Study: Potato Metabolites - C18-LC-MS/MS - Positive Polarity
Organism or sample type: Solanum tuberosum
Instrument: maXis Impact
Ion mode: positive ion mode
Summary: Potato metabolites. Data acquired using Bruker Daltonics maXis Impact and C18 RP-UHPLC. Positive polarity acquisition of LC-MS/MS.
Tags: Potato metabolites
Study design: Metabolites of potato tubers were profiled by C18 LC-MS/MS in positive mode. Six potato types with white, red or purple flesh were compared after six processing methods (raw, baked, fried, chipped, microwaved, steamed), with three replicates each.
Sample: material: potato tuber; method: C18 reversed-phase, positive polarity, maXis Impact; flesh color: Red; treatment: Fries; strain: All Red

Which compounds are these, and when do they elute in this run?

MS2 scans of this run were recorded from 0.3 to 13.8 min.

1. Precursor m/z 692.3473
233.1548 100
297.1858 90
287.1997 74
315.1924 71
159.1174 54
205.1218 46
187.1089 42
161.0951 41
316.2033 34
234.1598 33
The ion is C32H54NO15+. Class: Prenol lipids. RT 6.0 min.
Assigned peaks: 159.1174 = C12H15+; 161.0951 = C11H13O+; 205.1218 = C13H17O2+; 233.1548 = C15H21O2+; 287.1997 = C19H27O2+; 297.1858 = C20H25O2+

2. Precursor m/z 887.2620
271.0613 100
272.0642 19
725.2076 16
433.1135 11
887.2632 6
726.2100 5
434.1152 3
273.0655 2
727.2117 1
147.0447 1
Ion C42H47O21+, likely [M]+ of C42H47O21; structure open. RT 4.8 min.
Candidates for C42H47O21 [M]+, with the chance of each: Pelargonidin 3-(4'''-p-coumarylrutinoside)-5-glucoside, CC1OC(OCC2OC(Oc3cc4c(OC5OC(CO)C(O)C(O)C5O)cc(O)cc4[o+]c3-c3ccc(O)cc3)C(O)C(O)C2O)C(O)C(O)C1OC(=O)C=Cc1ccc(O)cc1: 0.46; none of these: 0.54
Assigned peaks: 271.0613 = C15H11O5+; 433.1135 = C21H21O10+; 725.2076 = C36H37O16+; 887.2632 = C42H47O21+ (precursor)

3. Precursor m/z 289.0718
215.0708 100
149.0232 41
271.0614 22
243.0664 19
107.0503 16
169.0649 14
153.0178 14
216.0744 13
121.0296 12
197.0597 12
The ion is C15H13O6+. RT 4.5 min.
Assigned peaks: 107.0503 = C7H7O+; 149.0232 = C8H5O3+; 153.0178 = C7H5O4+; 169.0649 = C12H9O+; 197.0597 = C13H9O2+ (loss of C2H4O4); 215.0708 = C13H11O3+ (loss of C2H2O3); 243.0664 = C14H11O4+ (loss of CH2O2); 271.0614 = C15H11O5+ (loss of H2O)

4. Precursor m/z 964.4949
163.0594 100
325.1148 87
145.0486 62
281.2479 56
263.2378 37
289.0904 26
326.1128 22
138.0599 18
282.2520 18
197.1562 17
The ion is C42H78NO23+. Another ion of the same compound would help confirm this. RT 6.4 min.
Assigned peaks: 145.0486 = C6H9O4+; 163.0594 = C6H11O5+; 263.2378 = C18H31O+; 281.2479 = C18H33O2+; 289.0904 = C12H17O8+; 326.1128 = C19H18O5+•

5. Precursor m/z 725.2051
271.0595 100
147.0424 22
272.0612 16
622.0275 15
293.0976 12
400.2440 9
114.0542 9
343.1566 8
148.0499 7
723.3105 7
The ion is C36H37O16+. RT 5.1 min.
Candidates for C36H37O16 [M]+, with the chance of each: Pelargonidin 3-(4'''-p-coumarylrutinoside), CC1OC(OCC2OC(Oc3cc4c(O)cc(O)cc4[o+]c3-c3ccc(O)cc3)C(O)C(O)C2O)C(O)C(O)C1OC(=O)C=Cc1ccc(O)cc1: 0.20; none of these: 0.80
Assigned peaks: 271.0595 = C15H11O5+; 293.0976 = C22H13O+

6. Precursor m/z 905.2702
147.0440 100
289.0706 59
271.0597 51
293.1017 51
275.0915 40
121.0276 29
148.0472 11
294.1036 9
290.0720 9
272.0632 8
Ion C42H49O22+, likely [M+H]+ of C42H48O22; structure open. RT 5.1 min.
Candidates for C42H48O22 [M+H]+, with the chance of each: CC1OC(OCC2OC(OC3=C(c4ccc(O)c(O)c4)OC4=CC(O)C=C(OC5OC(CO)C(O)C(O)C5O)C4=C3)C(O)C(O)C2O)C(O)C(O)C1OC(=O)C=Cc1ccc(O)cc1 (in silico): 0.13; none of these: 0.87
Assigned peaks: 121.0276 = C7H5O2+; 147.0440 = C9H7O2+; 271.0597 = C15H11O5+; 275.0915 = C15H15O5+; 289.0706 = C15H13O6+; 293.1017 = C15H17O6+

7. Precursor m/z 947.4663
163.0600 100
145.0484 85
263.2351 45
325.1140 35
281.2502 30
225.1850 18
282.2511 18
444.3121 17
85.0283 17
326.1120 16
Ion C42H75O23+, likely [M+H]+ of C42H74O23; structure open. RT 6.4 min.
Candidates for C42H74O23 [M+H]+, with the chance of each: CC(CCCCCCC=CCCCCCCCC(=O)OC1OC(CO)C(O)C(O)C1OC1OC(CO)C(O)C(O)C1O)OC1OC(CO)C(O)C(O)C1OC1OC(CO)C(O)C(O)C1O: 0.18; none of these: 0.82
Assigned peaks: 85.0283 = C4H5O2+; 145.0484 = C6H9O4+; 163.0600 = C6H11O5+; 225.1850 = C14H25O2+; 263.2351 = C18H31O+; 325.1140 = C12H21O10+

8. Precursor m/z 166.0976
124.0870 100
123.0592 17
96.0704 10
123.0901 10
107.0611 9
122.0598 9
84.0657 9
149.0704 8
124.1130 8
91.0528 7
Ion C8H12N3O+, likely [M+H]+ of C8H11N3O; structure open. RT 13.8 min.
Candidates for C8H11N3O [M+H]+, with the chance of each: CC(=O)Nc1ccc(C)c(N)n1 (in silico): 0.05; CC(=O)Nc1nc(N)ccc1C (in silico): 0.04; CC(=O)Nc1cc(C)cc(N)n1 (in silico): 0.03; none of these: 0.88
Assigned peaks: 107.0611 = C6H7N2+ (loss of C2H5NO); 122.0598 = C7H8NO+ (loss of CH4N2); 124.0870 = C6H10N3+ (loss of C2H2O); 149.0704 = C8H9N2O+ (loss of NH3)

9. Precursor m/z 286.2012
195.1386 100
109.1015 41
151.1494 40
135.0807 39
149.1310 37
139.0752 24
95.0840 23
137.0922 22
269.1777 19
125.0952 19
Ion C15H28NO4+, likely [M+NH4]+ of C15H24O4; structure open. RT 8.0 min.
Assigned peaks: 109.1015 = C8H13+; 125.0952 = C8H13O+; 135.0807 = C9H11O+; 139.0752 = C8H11O2+; 195.1386 = C12H19O2+ (loss of C3H9NO2)

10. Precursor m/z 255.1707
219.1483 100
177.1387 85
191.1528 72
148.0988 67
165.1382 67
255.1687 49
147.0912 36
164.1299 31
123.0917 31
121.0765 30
Ion C13H23N2O3+, likely [M+H]+ of C13H22N2O3; structure open. RT 4.9 min.
Assigned peaks: 121.0765 = C7H9N2+; 123.0917 = C7H11N2+; 148.0988 = C9H12N2+•; 164.1299 = C10H16N2+•; 165.1382 = C10H17N2+ (loss of C3H6O3); 177.1387 = C11H17N2+ (loss of C2H6O3); 191.1528 = C12H19N2+ (loss of CH2O2 + H2O); 219.1483 = C13H19N2O+ (loss of 2 H2O); 255.1687 = C13H23N2O3+ (precursor)
